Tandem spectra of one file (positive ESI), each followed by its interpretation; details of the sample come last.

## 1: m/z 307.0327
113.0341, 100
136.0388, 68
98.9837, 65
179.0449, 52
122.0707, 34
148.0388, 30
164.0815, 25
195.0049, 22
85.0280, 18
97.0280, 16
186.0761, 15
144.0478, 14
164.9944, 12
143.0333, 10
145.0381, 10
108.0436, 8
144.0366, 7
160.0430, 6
Peaks explained: 179.0449 C8H7N2O3+, 136.0388 C7H6NO2+, 113.0341 C4H5N2O2+, 98.9837 H4O4P+. Composition C9H12N2O8P+; not identified further. tR 110 s.
Chance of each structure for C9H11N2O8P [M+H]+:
O=C1CC2OCC3OC(C4OP(=O)(O)OC34)N2C(=O)N1: 0.11
O=c1ccn2c(n1)OC1C(OP(=O)(O)O)C(CO)OC12 (in silico): 0.04
none of these: 0.85

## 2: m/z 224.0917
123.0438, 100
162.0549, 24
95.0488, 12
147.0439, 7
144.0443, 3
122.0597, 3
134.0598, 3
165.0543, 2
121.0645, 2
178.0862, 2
C11H14NO4+; most likely C11H13NO4 as [M+H]+. No structure assigned. tR 112 s.

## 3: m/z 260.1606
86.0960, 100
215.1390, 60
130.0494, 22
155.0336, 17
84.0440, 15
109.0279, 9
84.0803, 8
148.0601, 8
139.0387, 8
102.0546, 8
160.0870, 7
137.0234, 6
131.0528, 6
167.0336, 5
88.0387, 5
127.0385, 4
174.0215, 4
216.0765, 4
Main product ions: 215.1390 C10H19N2O3+, 86.0960 C5H12N+. C11H22N3O4+; most likely C11H21N3O4 as [M+H]+. No structure assigned. tR 112 s.

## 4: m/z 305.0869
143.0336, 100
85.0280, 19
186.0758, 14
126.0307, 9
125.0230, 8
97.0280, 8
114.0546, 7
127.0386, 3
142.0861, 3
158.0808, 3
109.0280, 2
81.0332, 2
C12H17O9+; most likely C12H16O9 as [M+H]+. No structure assigned. tR 112 s.
Chance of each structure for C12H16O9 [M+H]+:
O=c1cc(COC2OC(CO)C(O)C(O)C2O)occ1O: 0.45
O=c1cc(CO)occ1OC1OC(CO)C(O)C(O)C1O: 0.04
none of these: 0.51

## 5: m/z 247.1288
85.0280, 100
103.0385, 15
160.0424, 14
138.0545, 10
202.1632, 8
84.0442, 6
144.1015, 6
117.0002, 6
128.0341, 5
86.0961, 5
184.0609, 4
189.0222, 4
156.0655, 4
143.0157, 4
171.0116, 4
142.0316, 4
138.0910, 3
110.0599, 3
Composition C10H19N2O5+; not identified further. tR 113 s.

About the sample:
Source: Sorghum bicolor
MS platform: Orbitrap Fusion
Material: root
Strain: accession PI56
Method: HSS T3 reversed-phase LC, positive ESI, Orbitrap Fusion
Study: Sorghum Root Metabolomics
